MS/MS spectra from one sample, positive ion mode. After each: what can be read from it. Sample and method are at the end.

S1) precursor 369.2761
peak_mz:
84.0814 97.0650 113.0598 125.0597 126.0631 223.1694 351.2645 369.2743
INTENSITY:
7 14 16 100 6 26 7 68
Likely formula C20H36N2O4 ([M+H]+, ion C20H37N2O4+). (p = 0.77). Eluted at 8.4 min.

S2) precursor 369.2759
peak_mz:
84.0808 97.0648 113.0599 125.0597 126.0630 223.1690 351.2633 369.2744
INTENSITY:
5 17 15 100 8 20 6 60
Likely formula C20H36N2O4 ([M+H]+, ion C20H37N2O4+). (p = 0.77). Eluted at 8.4 min.

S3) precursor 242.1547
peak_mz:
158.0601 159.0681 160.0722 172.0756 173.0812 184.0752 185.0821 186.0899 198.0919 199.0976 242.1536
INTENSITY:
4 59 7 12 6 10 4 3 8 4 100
Ion formula C16H20NO+; adduct and structure open. Likely class: Quinolines and derivatives. (p = 1.00). Eluted at 8.4 min.

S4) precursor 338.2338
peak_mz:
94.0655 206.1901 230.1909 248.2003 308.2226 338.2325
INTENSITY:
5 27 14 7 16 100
Ion formula C19H32NO4+; adduct and structure open. (p = 0.97). Eluted at 8.4 min.

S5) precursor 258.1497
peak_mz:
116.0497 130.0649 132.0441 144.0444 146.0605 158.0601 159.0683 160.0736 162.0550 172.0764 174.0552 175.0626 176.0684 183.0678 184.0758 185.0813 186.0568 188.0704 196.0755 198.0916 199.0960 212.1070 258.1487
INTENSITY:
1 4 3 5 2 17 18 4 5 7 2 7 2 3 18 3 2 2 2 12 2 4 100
Ion C16H20NO2+; neutral C16H19NO2, RDBE 8; structure open. Eluted at 8.5 min.

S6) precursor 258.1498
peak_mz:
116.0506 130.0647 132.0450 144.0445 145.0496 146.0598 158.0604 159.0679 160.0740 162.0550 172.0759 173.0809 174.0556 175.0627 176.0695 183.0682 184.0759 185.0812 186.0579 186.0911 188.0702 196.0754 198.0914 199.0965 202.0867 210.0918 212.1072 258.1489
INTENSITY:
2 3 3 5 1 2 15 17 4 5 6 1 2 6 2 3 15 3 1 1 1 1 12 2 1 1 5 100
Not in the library, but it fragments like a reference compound (CCCCCC=CCc1c(C)c(O)c2ccccc2[n+]1[O-]) offset by -28.0313 = -C2H4. Formula C16H19NO2, [M+H]+. Eluted at 8.5 min.

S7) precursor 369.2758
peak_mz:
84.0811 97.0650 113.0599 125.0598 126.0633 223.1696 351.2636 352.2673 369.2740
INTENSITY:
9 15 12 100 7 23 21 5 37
Likely formula C20H36N2O4 ([M+H]+, ion C20H37N2O4+). (p = 0.77). Eluted at 8.6 min.

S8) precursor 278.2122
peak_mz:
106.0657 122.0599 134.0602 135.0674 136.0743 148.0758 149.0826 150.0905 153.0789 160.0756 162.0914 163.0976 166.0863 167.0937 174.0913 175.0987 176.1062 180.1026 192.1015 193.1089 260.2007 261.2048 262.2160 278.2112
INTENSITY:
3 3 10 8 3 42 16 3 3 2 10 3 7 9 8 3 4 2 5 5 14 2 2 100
Ion formula C17H28NO2+; adduct and structure open. (p = 1.00). Eluted at 8.6 min.

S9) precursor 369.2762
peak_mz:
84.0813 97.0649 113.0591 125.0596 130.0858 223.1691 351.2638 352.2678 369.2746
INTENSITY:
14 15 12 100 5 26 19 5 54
Likely formula C20H36N2O4 ([M+H]+, ion C20H37N2O4+). (p = 0.76). Eluted at 8.6 min.

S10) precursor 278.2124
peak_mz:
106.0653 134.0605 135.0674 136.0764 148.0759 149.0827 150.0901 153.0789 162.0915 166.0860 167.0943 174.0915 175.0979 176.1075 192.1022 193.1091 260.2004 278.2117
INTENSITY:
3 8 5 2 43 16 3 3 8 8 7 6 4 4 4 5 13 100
Ion formula C17H28NO2+; adduct and structure open. (p = 1.00). Eluted at 8.7 min.

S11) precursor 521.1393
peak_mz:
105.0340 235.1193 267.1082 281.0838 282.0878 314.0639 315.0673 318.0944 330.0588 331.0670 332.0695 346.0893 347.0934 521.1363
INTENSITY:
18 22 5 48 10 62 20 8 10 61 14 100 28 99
Unknown. Eluted at 9.0 min.

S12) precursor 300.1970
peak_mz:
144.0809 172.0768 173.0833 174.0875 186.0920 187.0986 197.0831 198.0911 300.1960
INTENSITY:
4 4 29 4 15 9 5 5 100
Likely formula C19H25NO2 ([M+H]+, ion C19H26NO2+). Likely class: Quinolines and derivatives. (p = 1.00). Eluted at 9.1 min.
Structure candidates for C19H25NO2 [M+H]+, most likely first: 1-hydroxy-3-methyl-2-[(E)-non-2-enyl]quinolin-4-one, CCCCCCC=CCc1c(C)c(=O)c2ccccc2n1O (0.30); 2-[(E)-1-hydroxynon-2-enyl]-3-methyl-1H-quinolin-4-one, CCCCCCC=CC(O)c1[nH]c2ccccc2c(=O)c1C (0.05); CCCCCCC(=O)CCc1[nH]c2ccccc2c(=O)c1C (in silico) (0.03); not listed (0.62)

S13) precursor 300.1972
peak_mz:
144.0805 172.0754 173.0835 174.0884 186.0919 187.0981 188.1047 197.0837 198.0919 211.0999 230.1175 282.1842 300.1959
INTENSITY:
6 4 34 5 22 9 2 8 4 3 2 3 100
Likely formula C19H25NO2 ([M+H]+, ion C19H26NO2+). Likely class: Quinolines and derivatives. (p = 1.00). Eluted at 9.1 min.
Structure candidates for C19H25NO2 [M+H]+, most likely first: 1-hydroxy-3-methyl-2-[(E)-non-2-enyl]quinolin-4-one, CCCCCCC=CCc1c(C)c(=O)c2ccccc2n1O (0.30); 2-[(E)-1-hydroxynon-2-enyl]-3-methyl-1H-quinolin-4-one, CCCCCCC=CC(O)c1[nH]c2ccccc2c(=O)c1C (0.05); CCCCCCC(=O)CCc1[nH]c2ccccc2c(=O)c1C (in silico) (0.03); not listed (0.62)

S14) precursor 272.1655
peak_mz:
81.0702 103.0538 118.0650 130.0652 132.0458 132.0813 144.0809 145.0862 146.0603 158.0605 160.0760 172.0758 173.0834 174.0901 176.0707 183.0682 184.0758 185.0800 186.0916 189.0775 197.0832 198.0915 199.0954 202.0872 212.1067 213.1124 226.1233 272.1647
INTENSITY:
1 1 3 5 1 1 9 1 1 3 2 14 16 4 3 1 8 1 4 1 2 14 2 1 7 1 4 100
Neutral formula C17H21NO2 ([M+H]+); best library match HMHQ-N-oxide:db, SMILES CCCCC=CCc1c(C)c(O)c2ccccc2[n+]1[O-]. No standard was run, so an isomer is possible. Eluted at 9.2 min.

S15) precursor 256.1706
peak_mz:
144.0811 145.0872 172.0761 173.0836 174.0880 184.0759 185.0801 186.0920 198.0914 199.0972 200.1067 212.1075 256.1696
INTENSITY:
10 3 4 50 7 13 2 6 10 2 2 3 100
Ion formula C17H22NO+; adduct and structure open. Likely class: Quinolines and derivatives. (p = 1.00). Eluted at 9.2 min.

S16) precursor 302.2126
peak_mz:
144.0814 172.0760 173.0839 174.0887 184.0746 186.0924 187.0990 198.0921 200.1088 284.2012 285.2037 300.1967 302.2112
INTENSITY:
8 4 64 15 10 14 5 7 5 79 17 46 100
Likely formula C19H27NO2 ([M+H]+, ion C19H28NO2+). Likely class: Quinolines and derivatives. (p = 1.00). Eluted at 9.2 min.
Structure candidates for C19H27NO2 [M+H]+, most likely first: CCCCCCCCCc1c(C)c(O)c2ccccc2[n+]1[O-] (0.26); Cc1c(CCCCCCCCCO)[nH]c2ccccc2c1=O (in silico) (0.04); not listed (0.70)

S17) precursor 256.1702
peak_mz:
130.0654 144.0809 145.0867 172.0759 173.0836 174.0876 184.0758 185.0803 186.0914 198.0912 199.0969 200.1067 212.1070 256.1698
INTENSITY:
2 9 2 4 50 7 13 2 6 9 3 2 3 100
Ion formula C17H22NO+; adduct and structure open. Likely class: Quinolines and derivatives. (p = 1.00). Eluted at 9.3 min.

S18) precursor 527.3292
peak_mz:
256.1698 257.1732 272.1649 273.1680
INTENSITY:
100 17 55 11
Unknown. Eluted at 9.3 min.

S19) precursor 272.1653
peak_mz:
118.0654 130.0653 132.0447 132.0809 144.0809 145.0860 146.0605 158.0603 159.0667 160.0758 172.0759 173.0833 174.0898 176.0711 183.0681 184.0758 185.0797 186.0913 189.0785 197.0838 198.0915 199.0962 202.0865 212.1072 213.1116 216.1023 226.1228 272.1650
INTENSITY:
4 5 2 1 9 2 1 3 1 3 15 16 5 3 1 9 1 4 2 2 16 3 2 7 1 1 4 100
HMHQ-N-oxide:db, C17H21NO2, [M+H]+, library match (level 2). SMILES CCCCC=CCc1c(C)c(O)c2ccccc2[n+]1[O-] No standard was run, so an isomer is possible. May be an in-source fragment of S18. Eluted at 9.3 min.

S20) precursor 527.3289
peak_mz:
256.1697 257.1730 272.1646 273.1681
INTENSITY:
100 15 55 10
No annotation. Eluted at 9.3 min.

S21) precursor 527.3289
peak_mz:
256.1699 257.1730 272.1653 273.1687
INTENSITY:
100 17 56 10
Unassigned. Eluted at 9.3 min.

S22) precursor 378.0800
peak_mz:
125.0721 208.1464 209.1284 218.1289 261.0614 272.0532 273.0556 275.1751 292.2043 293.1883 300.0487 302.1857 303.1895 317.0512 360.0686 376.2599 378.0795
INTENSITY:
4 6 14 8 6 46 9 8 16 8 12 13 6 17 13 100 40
No annotation. Eluted at 9.4 min.

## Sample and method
Species: Burkholderia
MS platform: impact
Time: 48 h
Medium: LB
Extract: solid-phase extraction
Strain: Burkholderia multivorans CF-1
Dataset: Burkholderia trimethoprim LB
Keywords: Burkholderia, Trimethoprim
MassIVE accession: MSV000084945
